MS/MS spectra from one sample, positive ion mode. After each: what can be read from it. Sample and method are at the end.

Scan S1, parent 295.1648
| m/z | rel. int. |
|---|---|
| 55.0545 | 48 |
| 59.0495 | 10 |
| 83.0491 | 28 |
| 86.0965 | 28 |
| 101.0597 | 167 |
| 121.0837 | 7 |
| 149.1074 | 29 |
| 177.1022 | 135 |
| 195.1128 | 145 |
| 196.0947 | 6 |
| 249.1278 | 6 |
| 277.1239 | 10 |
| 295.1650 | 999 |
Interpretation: The ion is C15H23N2O4+. Estimated probability 0.95. Retention time: 8.1 min.
Peak assignments: 55.0545 = C4H7+; 59.0495 = C3H7O+; 83.0491 = C5H7O+; 86.0965 = C5H12N+; 101.0597 = C5H9O2+ (C10H14N2O2 lost); 149.1074 = C9H13N2+ (C6H10O4 lost); 177.1022 = C10H13N2O+ (C5H10O3 lost); 195.1128 = C10H15N2O2+ (C5H8O2 lost); 295.1650 = precursor

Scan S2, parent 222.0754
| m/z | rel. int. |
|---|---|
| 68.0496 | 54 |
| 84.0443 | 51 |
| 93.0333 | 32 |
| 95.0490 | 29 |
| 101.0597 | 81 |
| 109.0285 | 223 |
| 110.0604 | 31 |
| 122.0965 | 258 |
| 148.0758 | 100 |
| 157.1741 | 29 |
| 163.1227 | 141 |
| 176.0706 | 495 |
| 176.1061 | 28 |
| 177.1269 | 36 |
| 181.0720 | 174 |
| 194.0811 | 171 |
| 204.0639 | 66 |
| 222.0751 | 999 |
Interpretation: Best ion formula, uncertain: C11H12NO4+. Estimated probability 0.70. Retention time: 8.1 min.
Peak assignments: 68.0496 = C4H6N+ (C7H6O4 lost); 84.0443 = C4H6NO+ (C7H6O3 lost); 93.0333 = C6H5O+ (C5H7NO3 lost); 95.0490 = C6H7O+ (C5H5NO3 lost); 101.0597 = C5H9O2+ (C6H3NO2 lost); 109.0285 = C6H5O2+ (C5H7NO2 lost); 110.0604 = C6H8NO+ (C5H4O3 lost); 122.0965 = C8H12N+ (C3O4 lost); 148.0758 = C9H10NO+ (C2H2O3 lost); 176.0706 = C10H10NO2+ (CH2O2 lost); 194.0811 = C10H12NO3+ (CO lost); 222.0751 = precursor

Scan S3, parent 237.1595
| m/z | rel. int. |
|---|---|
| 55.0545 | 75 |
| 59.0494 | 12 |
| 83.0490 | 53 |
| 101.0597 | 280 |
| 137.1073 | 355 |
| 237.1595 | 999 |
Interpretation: The ion is C13H21N2O2+. Estimated probability 0.98. Retention time: 8.2 min.
Peak assignments: 55.0545 = C4H7+ (C9H14N2O2 lost); 83.0490 = C5H7O+ (C8H14N2O lost); 101.0597 = C5H9O2+ (C8H12N2 lost); 137.1073 = C8H13N2+ (C5H8O2 lost); 237.1595 = precursor

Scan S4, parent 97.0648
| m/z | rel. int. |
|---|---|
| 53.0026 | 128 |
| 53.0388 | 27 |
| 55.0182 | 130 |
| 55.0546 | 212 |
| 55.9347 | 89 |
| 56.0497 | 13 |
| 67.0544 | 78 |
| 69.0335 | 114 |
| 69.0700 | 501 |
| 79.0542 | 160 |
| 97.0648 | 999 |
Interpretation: The ion is C6H9O+. Estimated probability 1.00. Retention time: 8.2 min.
Peak assignments: 53.0026 = C3HO+ (C3H8 lost); 53.0388 = C4H5+ (C2H4O lost); 55.0182 = C3H3O+ (C3H6 lost); 55.0546 = C4H7+ (C2H2O lost); 67.0544 = C5H7+ (CH2O lost); 69.0335 = C4H5O+ (C2H4 lost); 69.0700 = C5H9+ (CO lost); 79.0542 = C6H7+ (H2O lost); 97.0648 = precursor

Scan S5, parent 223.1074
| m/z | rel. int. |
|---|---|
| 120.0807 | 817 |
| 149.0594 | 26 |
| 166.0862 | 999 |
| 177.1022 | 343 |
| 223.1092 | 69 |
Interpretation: [M+H]+ of C11H14N2O3: Glycyl-phenylalanine, NCC(=O)NC(Cc1ccccc1)C(=O)O, or an isomer much like it. Class: Carboxylic acids and derivatives. Estimated probability 0.93. Retention time: 8.2 min.
Structure candidates for C11H14N2O3 [M+H]+, most likely first: 0.93 Glycyl-phenylalanine, NCC(=O)NC(Cc1ccccc1)C(=O)O; 0.07 not listed
Peak assignments: 120.0807 = C8H10N+ (C3H5NO3 lost); 166.0862 = C9H12NO2+ (C2H3NO lost); 177.1022 = C10H13N2O+ (CH2O2 lost); 223.1092 = precursor

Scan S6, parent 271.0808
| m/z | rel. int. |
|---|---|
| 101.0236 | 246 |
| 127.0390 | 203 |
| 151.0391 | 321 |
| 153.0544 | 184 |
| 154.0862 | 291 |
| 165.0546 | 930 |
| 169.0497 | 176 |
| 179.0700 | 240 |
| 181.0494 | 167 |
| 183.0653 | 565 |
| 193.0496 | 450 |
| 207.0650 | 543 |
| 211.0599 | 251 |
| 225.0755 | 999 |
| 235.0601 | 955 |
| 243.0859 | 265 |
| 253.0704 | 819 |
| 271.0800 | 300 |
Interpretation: Likely formula C12H14O7 ([M+H]+, ion C12H15O7+). Estimated probability 0.87. Retention time: 8.2 min.
Peak assignments: 101.0236 = C4H5O3+ (C8H10O4 lost); 127.0390 = C6H7O3+ (C6H8O4 lost); 151.0391 = C8H7O3+ (C4H8O4 lost); 153.0544 = C8H9O3+ (C4H6O4 lost); 165.0546 = C9H9O3+ (C3H6O4 lost); 169.0497 = C8H9O4+ (C4H6O3 lost); 179.0700 = C10H11O3+ (C2H4O4 lost); 181.0494 = C9H9O4+ (C3H6O3 lost); 183.0653 = C9H11O4+ (C3H4O3 lost); 193.0496 = C10H9O4+ (C2H6O3 lost); 207.0650 = C11H11O4+ (CH2O2 + H2O lost); 211.0599 = C10H11O5+ (C2H4O2 lost); 225.0755 = C11H13O5+ (CH2O2 lost); 235.0601 = C12H11O5+ (2 H2O lost); 243.0859 = C11H15O6+ (CO lost); 253.0704 = C12H13O6+ (H2O lost); 271.0800 = precursor

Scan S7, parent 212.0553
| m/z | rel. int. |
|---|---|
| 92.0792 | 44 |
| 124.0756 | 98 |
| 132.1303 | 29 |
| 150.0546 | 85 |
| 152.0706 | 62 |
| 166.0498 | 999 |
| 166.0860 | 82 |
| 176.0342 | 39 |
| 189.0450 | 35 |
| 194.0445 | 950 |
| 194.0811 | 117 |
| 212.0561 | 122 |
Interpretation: Likely formula C9H9NO5 ([M+H]+, ion C9H10NO5+). Estimated probability 0.98. Retention time: 8.2 min.
Structure candidates for C9H9NO5 [M+H]+, most likely first: 0.22 DIMBOA, COc1ccc2c(c1)OC(O)C(=O)N2O; 0.03 Betalamic acid, O=CC=C1C=C(C(=O)O)NC(C(=O)O)C1; 0.75 not listed
Peak assignments: 124.0756 = C7H10NO+ (C2O4 lost); 150.0546 = C8H8NO2+ (CH2O3 lost); 166.0498 = C8H8NO3+ (CH2O2 lost); 194.0445 = C9H8NO4+ (H2O lost); 212.0561 = precursor

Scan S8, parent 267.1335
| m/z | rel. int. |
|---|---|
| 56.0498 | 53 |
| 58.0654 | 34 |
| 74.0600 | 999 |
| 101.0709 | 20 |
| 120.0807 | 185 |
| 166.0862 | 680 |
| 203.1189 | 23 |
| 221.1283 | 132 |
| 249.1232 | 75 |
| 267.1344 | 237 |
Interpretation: Putatively H-Thr-Phe-OH (C13H18N2O4, [M+H]+): CC(O)C(N)C(=O)NC(Cc1ccccc1)C(=O)O. Class: Carboxylic acids and derivatives. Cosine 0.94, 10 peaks. Retention time: 8.3 min.
Peak assignments: 56.0498 = C3H6N+; 58.0654 = C3H8N+; 74.0600 = C3H8NO+ (C10H11NO3 lost); 101.0709 = C4H9N2O+ (C9H10O3 lost); 120.0807 = C8H10N+ phenylalanine immonium; 166.0862 = C9H12NO2+ (C4H7NO2 lost); 221.1283 = C12H17N2O2+ (CH2O2 lost); 249.1232 = C13H17N2O3+ (H2O lost); 267.1344 = precursor

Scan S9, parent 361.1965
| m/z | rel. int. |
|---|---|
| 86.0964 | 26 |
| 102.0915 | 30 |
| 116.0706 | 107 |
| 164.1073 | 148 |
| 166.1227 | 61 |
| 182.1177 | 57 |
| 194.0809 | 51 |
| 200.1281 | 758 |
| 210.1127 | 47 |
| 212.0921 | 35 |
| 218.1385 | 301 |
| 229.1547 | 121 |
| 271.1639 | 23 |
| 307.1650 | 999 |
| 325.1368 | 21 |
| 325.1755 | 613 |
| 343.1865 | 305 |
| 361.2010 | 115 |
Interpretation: Likely formula C16H28N2O7 ([M+H]+, ion C16H29N2O7+). Class: Carboxylic acids and derivatives. Estimated probability 0.78. Retention time: 8.3 min.
Peak assignments: 116.0706 = C5H10NO2+; 164.1073 = C10H14NO+ (C6H15NO6 lost); 166.1227 = C10H16NO+ (C6H13NO6 lost); 182.1177 = C10H16NO2+ (C6H13NO5 lost); 194.0809 = C10H12NO3+ (C6H17NO4 lost); 200.1281 = C10H18NO3+ (C6H11NO4 lost); 210.1127 = C11H16NO3+ (C5H13NO4 lost); 218.1385 = C10H20NO4+ (C6H9NO3 lost); 229.1547 = C11H21N2O3+ (C5H8O4 lost); 307.1650 = C16H23N2O4+ (3 H2O lost); 325.1755 = C16H25N2O5+ (2 H2O lost); 343.1865 = C16H27N2O6+ (H2O lost); 361.2010 = precursor

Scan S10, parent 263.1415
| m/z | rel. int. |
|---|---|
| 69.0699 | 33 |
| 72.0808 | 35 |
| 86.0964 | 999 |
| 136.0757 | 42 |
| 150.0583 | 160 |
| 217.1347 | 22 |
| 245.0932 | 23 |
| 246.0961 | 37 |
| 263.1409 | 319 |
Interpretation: [M+H]+ of H-Ile-Met-OH (C11H22N2O3S); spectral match. CCC(C)C(N)C(=O)NC(CCSC)C(=O)O No standard was run, so an isomer is possible. Belongs to Organic acids and derivatives / Carboxylic acids and derivatives. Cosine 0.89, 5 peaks. Retention time: 8.3 min.
Peak assignments: 69.0699 = C5H9+ (C6H14N2O3S lost); 72.0808 = C4H10N+ (C7H13NO3S lost); 86.0964 = C5H12N+ (C6H11NO3S lost); 150.0583 = C5H12NO2S+ (C6H11NO lost); 263.1409 = precursor

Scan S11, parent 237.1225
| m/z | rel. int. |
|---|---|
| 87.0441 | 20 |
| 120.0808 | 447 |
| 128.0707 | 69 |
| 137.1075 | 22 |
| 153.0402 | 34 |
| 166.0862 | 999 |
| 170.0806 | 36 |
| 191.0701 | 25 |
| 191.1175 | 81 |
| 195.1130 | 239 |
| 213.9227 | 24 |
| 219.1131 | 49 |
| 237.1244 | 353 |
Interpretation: Likely formula C12H16N2O3 ([M+H]+, ion C12H17N2O3+). Class: Carboxylic acids and derivatives. Estimated probability 0.95. Retention time: 8.3 min.
Structure candidates for C12H16N2O3 [M+H]+, most likely first: 0.29 Ala-phe, CC(N)C(=O)NC(Cc1ccccc1)C(=O)O; 0.71 not listed
Peak assignments: 120.0808 = C8H10N+ (C4H7NO3 lost); 128.0707 = C6H10NO2+ (C6H7NO lost); 166.0862 = C9H12NO2+ (C3H5NO lost); 191.1175 = C11H15N2O+ (CH2O2 lost); 195.1130 = C10H15N2O2+ (C2H2O lost); 219.1131 = C12H15N2O2+ (H2O lost); 237.1244 = precursor

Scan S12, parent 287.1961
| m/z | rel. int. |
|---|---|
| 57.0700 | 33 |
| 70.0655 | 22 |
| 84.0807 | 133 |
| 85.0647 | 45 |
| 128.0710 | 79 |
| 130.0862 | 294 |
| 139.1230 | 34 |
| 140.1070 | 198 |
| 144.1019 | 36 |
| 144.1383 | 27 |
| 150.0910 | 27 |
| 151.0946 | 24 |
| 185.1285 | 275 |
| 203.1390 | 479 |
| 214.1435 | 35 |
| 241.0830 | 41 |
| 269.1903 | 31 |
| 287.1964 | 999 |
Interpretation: Likely formula C14H26N2O4 ([M+H]+, ion C14H27N2O4+). Class: Carboxylic acids and derivatives. Estimated probability 0.96. Retention time: 8.3 min.
Peak assignments: 57.0700 = C4H9+; 70.0655 = C4H8N+; 84.0807 = C5H10N+; 85.0647 = C5H9O+; 128.0710 = C6H10NO2+ (C8H17NO2 lost); 130.0862 = C6H12NO2+ (C8H15NO2 lost); 139.1230 = C8H15N2+ (C6H12O4 lost); 140.1070 = C8H14NO+ (C6H13NO3 lost); 144.1019 = C7H14NO2+ (C7H13NO2 lost); 144.1383 = C8H18NO+ (C6H9NO3 lost); 150.0910 = C9H12NO+ (C5H15NO3 lost); 185.1285 = C9H17N2O2+ (C5H10O2 lost); 203.1390 = C9H19N2O3+ (C5H8O lost); 214.1435 = C11H20NO3+ (C3H7NO lost); 287.1964 = precursor

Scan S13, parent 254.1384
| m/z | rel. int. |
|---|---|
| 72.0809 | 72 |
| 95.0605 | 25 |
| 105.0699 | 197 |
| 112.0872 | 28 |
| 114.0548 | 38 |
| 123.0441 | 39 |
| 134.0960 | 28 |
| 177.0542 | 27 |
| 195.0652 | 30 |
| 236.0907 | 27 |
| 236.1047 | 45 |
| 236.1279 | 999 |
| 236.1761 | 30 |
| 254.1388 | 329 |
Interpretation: Likely formula C13H19NO4 ([M+H]+, ion C13H20NO4+). Class: Benzene and substituted derivatives. Estimated probability 0.94. Retention time: 8.3 min.
Peak assignments: 72.0809 = C4H10N+ (C9H10O4 lost); 105.0699 = C8H9+ (C5H11NO4 lost); 236.1279 = C13H18NO3+ (H2O lost); 254.1388 = precursor

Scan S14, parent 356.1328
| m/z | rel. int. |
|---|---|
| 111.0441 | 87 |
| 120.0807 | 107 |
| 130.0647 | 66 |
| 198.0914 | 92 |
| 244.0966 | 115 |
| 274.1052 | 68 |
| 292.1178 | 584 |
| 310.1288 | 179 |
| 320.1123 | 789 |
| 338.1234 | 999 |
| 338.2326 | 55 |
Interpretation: Likely formula C16H21NO8 ([M+H]+, ion C16H22NO8+). Class: Carboxylic acids and derivatives. Estimated probability 0.96. Retention time: 8.3 min.
Structure candidates for C16H21NO8 [M+H]+, most likely first: 0.10 COC1C(C(=O)NC(Cc2ccccc2)C(=O)O)OC(O)C(O)C1O (in silico); 0.03 COC1C(O)OC(C(=O)NC(Cc2ccccc2)C(=O)O)C(O)C1O (in silico); 0.87 not listed
Peak assignments: 111.0441 = C6H7O2+; 120.0807 = C8H10N+; 130.0647 = C9H8N+; 198.0914 = C13H12NO+ (C3H10O7 lost); 244.0966 = C14H14NO3+ (C2H8O5 lost); 292.1178 = C15H18NO5+ (CH2O2 + H2O lost); 310.1288 = C15H20NO6+ (CH2O2 lost); 320.1123 = C16H18NO6+ (2 H2O lost); 338.1234 = C16H20NO7+ (H2O lost)

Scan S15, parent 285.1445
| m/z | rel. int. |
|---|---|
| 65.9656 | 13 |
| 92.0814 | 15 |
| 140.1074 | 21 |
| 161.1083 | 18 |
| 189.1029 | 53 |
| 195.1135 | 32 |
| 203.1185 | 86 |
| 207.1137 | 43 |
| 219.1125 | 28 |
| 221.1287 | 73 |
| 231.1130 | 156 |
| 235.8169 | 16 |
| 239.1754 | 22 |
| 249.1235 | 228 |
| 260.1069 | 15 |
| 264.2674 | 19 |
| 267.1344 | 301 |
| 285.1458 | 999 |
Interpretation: Likely formula C13H20N2O5 ([M+H]+, ion C13H21N2O5+). Estimated probability 0.75. Retention time: 8.3 min.
Peak assignments: 140.1074 = C8H14NO+ (C5H7NO4 lost); 161.1083 = C10H13N2+ (C3H8O5 lost); 189.1029 = C11H13N2O+ (C2H8O4 lost); 195.1135 = C10H15N2O2+ (C3H6O3 lost); 203.1185 = C12H15N2O+ (CH6O4 lost); 207.1137 = C11H15N2O2+ (C2H6O3 lost); 219.1125 = C12H15N2O2+ (CH6O3 lost); 221.1287 = C12H17N2O2+ (CH2O2 + H2O lost); 231.1130 = C13H15N2O2+ (3 H2O lost); 249.1235 = C13H17N2O3+ (2 H2O lost); 267.1344 = C13H19N2O4+ (H2O lost); 285.1458 = precursor

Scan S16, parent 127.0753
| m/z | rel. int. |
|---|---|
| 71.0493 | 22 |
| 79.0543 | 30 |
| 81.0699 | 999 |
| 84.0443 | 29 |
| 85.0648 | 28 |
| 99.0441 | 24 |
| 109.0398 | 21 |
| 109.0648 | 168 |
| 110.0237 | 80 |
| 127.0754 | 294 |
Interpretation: The ion is C7H11O2+. Estimated probability 1.00. Retention time: 8.3 min.
Peak assignments: 81.0699 = C6H9+ (CH2O2 lost); 109.0648 = C7H9O+ (H2O lost); 127.0754 = precursor

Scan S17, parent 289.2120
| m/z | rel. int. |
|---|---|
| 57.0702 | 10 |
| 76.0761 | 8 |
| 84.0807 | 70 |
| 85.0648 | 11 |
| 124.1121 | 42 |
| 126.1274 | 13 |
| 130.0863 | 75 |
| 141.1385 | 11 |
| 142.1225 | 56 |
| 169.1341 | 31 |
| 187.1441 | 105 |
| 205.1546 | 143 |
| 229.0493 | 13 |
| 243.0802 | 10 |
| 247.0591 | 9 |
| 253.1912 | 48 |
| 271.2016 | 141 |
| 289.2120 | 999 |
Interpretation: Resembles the [M+H]+ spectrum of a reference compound (CC(=O)NC(CCCCNCC(C)O)C(=O)O, m/z 247.1652); the precursor differs by +C3H6. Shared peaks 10, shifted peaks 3. So [M+H]+ of C14H28N2O4. The scaffold is a hypothesis. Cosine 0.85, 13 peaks. Retention time: 8.4 min.
Peak assignments: 84.0807 = C5H10N+; 124.1121 = C8H14N+ (C6H15NO4 lost); 126.1274 = C8H16N+ (C6H13NO4 lost); 130.0863 = C6H12NO2+ (C8H17NO2 lost); 141.1385 = C8H17N2+ (C6H12O4 lost); 142.1225 = C8H16NO+ (C6H13NO3 lost); 169.1341 = C9H17N2O+ (C5H12O3 lost); 187.1441 = C9H19N2O2+ (C5H10O2 lost); 205.1546 = C9H21N2O3+ (C5H8O lost); 253.1912 = C14H25N2O2+ (2 H2O lost); 271.2016 = C14H27N2O3+ (H2O lost); 289.2120 = precursor

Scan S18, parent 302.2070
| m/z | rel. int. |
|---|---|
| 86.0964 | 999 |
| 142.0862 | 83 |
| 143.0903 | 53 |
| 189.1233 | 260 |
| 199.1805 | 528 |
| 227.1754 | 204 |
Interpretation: Likely formula C14H27N3O4 ([M+H]+, ion C14H28N3O4+). Estimated probability 0.90. Retention time: 8.4 min.
Peak assignments: 86.0964 = C5H12N+; 142.0862 = C7H12NO2+ (C7H16N2O2 lost); 189.1233 = C8H17N2O3+ (C6H11NO lost); 199.1805 = C11H23N2O+ (C3H5NO3 lost); 227.1754 = C12H23N2O2+ (C2H5NO2 lost)

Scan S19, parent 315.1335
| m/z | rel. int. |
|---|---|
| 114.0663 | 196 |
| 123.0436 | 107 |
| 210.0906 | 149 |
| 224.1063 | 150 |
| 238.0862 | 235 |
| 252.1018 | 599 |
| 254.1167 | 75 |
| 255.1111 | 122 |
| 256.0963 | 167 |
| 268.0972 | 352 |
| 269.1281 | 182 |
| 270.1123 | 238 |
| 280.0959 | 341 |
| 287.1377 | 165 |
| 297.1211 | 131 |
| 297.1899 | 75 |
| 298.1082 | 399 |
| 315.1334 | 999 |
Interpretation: Best ion formula, uncertain: C17H19N2O4+. Estimated probability 0.88. Retention time: 8.4 min.
Peak assignments: 123.0436 = C7H7O2+ (C10H12N2O2 lost); 210.0906 = C14H12NO+ (C3H7NO3 lost); 224.1063 = C15H14NO+ (C2H5NO3 lost); 238.0862 = C15H12NO2+ (C2H7NO2 lost); 252.1018 = C16H14NO2+ (CH5NO2 lost); 254.1167 = C16H16NO2+ (CH3NO2 lost); 256.0963 = C15H14NO3+ (C2H5NO lost); 268.0972 = C16H14NO3+ (CH5NO lost); 269.1281 = C16H17N2O2+ (CH2O2 lost); 270.1123 = C16H16NO3+ (CH3NO lost); 280.0959 = C17H14NO3+ (H2O + NH3 lost); 298.1082 = C17H16NO4+ (NH3 lost); 315.1334 = precursor

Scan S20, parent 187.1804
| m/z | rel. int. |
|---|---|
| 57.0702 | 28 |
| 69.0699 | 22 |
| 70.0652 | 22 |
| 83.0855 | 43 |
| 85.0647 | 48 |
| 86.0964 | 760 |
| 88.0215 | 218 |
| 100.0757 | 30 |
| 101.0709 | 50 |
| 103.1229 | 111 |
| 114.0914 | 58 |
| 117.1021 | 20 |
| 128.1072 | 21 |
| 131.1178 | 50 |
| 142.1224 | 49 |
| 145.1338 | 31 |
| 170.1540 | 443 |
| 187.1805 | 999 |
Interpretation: Likely formula C10H22N2O ([M+H]+, ion C10H23N2O+). Estimated probability 0.95. Retention time: 8.4 min.
Structure candidates for C10H22N2O [M+H]+, most likely first: 0.06 C5:0 Cadaverine, CCCCC(=O)NCCCCCN (in silico); 0.05 N-(5-aminopentyl)-3-methylbutanamide, CC(C)CC(=O)NCCCCCN (in silico); 0.89 not listed
Peak assignments: 83.0855 = C6H11+ (C4H12N2O lost); 85.0647 = C5H9O+ (C5H14N2 lost); 86.0964 = C5H12N+ (C5H11NO lost); 101.0709 = C4H9N2O+ (C6H14 lost); 103.1229 = C5H15N2+ (C5H8O lost); 114.0914 = C6H12NO+ (C4H11N lost); 131.1178 = C6H15N2O+ (C4H8 lost); 142.1224 = C8H16NO+ (C2H7N lost); 145.1338 = C7H17N2O+ (C3H6 lost); 170.1540 = C10H20NO+ (NH3 lost); 187.1805 = precursor

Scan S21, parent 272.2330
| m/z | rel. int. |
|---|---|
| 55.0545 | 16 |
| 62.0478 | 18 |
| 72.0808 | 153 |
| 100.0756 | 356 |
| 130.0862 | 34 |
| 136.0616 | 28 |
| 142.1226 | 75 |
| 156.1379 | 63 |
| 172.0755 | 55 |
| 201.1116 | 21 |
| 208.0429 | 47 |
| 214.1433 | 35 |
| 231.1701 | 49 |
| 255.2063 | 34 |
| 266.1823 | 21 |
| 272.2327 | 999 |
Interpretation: Likely formula C14H29N3O2 ([M+H]+, ion C14H30N3O2+). Estimated probability 0.76. Retention time: 8.4 min.
Structure candidates for C14H29N3O2 [M+H]+, most likely first: 0.16 CCCCC(=O)NCCCCNCCCNC(C)=O (in silico); 0.05 CCCCC(=O)NCCCNCCCCNC(C)=O (in silico); 0.79 not listed
Peak assignments: 55.0545 = C4H7+; 72.0808 = C4H10N+; 100.0756 = C5H10NO+ (C9H20N2O lost); 130.0862 = C6H12NO2+ (C8H18N2 lost); 142.1226 = C8H16NO+ (C6H14N2O lost); 156.1379 = C9H18NO+ (C5H12N2O lost); 255.2063 = C14H27N2O2+ (NH3 lost); 272.2327 = precursor

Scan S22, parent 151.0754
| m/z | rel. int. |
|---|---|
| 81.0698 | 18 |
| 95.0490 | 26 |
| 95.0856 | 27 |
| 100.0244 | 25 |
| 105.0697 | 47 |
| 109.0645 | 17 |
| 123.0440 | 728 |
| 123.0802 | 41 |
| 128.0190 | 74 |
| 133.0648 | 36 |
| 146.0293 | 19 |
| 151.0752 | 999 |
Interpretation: The ion is C9H11O2+. Estimated probability 1.00. Retention time: 8.5 min.
Peak assignments: 105.0697 = C8H9+ (CH2O2 lost); 123.0440 = C7H7O2+ (C2H4 lost); 123.0802 = C8H11O+ (CO lost); 133.0648 = C9H9O+ (H2O lost); 151.0752 = precursor

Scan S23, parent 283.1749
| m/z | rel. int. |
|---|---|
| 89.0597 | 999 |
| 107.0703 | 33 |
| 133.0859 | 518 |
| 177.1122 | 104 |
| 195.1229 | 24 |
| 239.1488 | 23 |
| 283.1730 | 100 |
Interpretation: Neutral formula C12H26O7 ([M+H]+); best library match Hexaethylene glycol, SMILES OCCOCCOCCOCCOCCOCCO. No standard was run, so an isomer is possible. (Organic oxygen compounds > Organooxygen compounds). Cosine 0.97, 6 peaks. Retention time: 8.5 min.
Peak assignments: 89.0597 = C4H9O2+ (C8H18O5 lost); 133.0859 = C6H13O3+ (C6H14O4 lost); 177.1122 = C8H17O4+ (C4H10O3 lost); 195.1229 = C8H19O5+ (C4H8O2 lost); 239.1488 = C10H23O6+ (C2H4O lost); 283.1730 = precursor

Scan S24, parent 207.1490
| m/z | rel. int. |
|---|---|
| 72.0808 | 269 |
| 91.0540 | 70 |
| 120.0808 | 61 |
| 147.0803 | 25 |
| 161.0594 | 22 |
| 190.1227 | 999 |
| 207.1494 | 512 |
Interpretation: Likely formula C12H18N2O ([M+H]+, ion C12H19N2O+). Class: Benzene and substituted derivatives. Estimated probability 0.99. Retention time: 8.5 min.
Structure candidates for C12H18N2O [M+H]+, most likely first: 0.22 N-(4-aminobutyl)-2-phenylacetamide, NCCCCNC(=O)Cc1ccccc1 (in silico); 0.78 not listed
Peak assignments: 72.0808 = C4H10N+ (C8H9NO lost); 91.0540 = C7H7+ (C5H12N2O lost); 120.0808 = C8H10N+ (C4H9NO lost); 190.1227 = C12H16NO+ (NH3 lost); 207.1494 = precursor

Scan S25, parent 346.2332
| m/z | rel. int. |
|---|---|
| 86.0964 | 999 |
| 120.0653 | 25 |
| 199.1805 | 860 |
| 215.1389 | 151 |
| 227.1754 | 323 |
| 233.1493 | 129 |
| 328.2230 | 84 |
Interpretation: Likely formula C16H31N3O5 ([M+H]+, ion C16H32N3O5+). Class: Polypeptides. Estimated probability 1.00. Retention time: 8.5 min.
Peak assignments: 86.0964 = C5H12N+; 199.1805 = C11H23N2O+ (C5H9NO4 lost); 215.1389 = C10H19N2O3+ (C6H13NO2 lost); 227.1754 = C12H23N2O2+ (C4H9NO3 lost); 233.1493 = C10H21N2O4+ (C6H11NO lost); 328.2230 = C16H30N3O4+ (H2O lost)

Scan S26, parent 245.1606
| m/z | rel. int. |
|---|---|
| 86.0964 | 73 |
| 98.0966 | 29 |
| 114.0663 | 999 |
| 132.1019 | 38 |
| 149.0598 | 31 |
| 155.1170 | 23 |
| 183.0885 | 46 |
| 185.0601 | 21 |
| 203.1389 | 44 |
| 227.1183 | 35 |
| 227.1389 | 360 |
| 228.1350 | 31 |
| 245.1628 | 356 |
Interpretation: Likely formula C10H20N4O3 ([M+H]+, ion C10H21N4O3+). Class: Carboxylic acids and derivatives. Estimated probability 0.93. Retention time: 8.5 min.
Structure candidates for C10H20N4O3 [M+H]+, most likely first: 0.10 CCC(C)C(NC(=O)CN(C)C(=N)N)C(=O)O; 0.10 CC(C)CC(NC(=O)CN(C)C(=N)N)C(=O)O; 0.80 not listed
Peak assignments: 86.0964 = C5H12N+ (C5H9N3O3 lost); 114.0663 = C4H8N3O+ (C6H13NO2 lost); 183.0885 = C7H11N4O2+ (C3H10O lost); 203.1389 = C9H19N2O3+ (CH2N2 lost); 245.1628 = precursor

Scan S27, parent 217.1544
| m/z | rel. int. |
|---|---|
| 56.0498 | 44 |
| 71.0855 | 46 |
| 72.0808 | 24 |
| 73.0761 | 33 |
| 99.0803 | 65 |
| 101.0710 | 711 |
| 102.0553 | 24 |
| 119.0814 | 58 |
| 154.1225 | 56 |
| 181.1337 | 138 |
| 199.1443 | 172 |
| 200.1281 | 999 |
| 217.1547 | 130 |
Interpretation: Likely formula C10H20N2O3 ([M+H]+, ion C10H21N2O3+). Class: Carboxylic acids and derivatives. Estimated probability 0.99. Retention time: 8.5 min.
Structure candidates for C10H20N2O3 [M+H]+, most likely first: 0.22 CCCCCC(=O)NC(CCN)C(=O)O (in silico); 0.78 not listed
Peak assignments: 56.0498 = C3H6N+ (C7H15NO3 lost); 71.0855 = C5H11+ (C5H10N2O3 lost); 99.0803 = C6H11O+ (C4H10N2O2 lost); 101.0710 = C4H9N2O+ (C6H12O2 lost); 119.0814 = C4H11N2O2+ (C6H10O lost); 154.1225 = C9H16NO+ (CH5NO2 lost); 181.1337 = C10H17N2O+ (2 H2O lost); 199.1443 = C10H19N2O2+ (H2O lost); 200.1281 = C10H18NO3+ (NH3 lost); 217.1547 = precursor

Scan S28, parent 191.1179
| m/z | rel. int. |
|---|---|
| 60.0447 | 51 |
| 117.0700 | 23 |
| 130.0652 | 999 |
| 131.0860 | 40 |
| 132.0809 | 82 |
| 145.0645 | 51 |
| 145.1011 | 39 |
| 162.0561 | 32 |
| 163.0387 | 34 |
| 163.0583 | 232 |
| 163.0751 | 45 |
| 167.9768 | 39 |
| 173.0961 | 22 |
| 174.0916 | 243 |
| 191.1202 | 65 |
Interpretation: The ion is C11H15N2O+. Class: Indoles and derivatives. Estimated probability 1.00. Retention time: 8.5 min.
Peak assignments: 60.0447 = C2H6NO+ (C9H9N lost); 130.0652 = C9H8N+ (C2H7NO lost); 132.0809 = C9H10N+ (C2H5NO lost); 145.0645 = C10H9O+ (CH6N2 lost); 174.0916 = C11H12NO+ (NH3 lost)

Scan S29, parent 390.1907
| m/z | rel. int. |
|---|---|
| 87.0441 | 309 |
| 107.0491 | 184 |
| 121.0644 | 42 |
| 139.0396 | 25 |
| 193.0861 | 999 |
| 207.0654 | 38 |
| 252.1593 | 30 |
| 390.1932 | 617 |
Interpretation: The ion is C21H28NO6+. Estimated probability 0.92. Retention time: 8.5 min.
Peak assignments: 87.0441 = C4H7O2+; 107.0491 = C7H7O+; 121.0644 = C8H9O+; 193.0861 = C11H13O3+ (C10H15NO3 lost); 390.1932 = precursor

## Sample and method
Source: Homo sapiens
Sample: extract: lyophilized; method: LC-MS/MS positive, data-dependent MS2 setting IE1; treatment: omnivore diet; material: stool
Title: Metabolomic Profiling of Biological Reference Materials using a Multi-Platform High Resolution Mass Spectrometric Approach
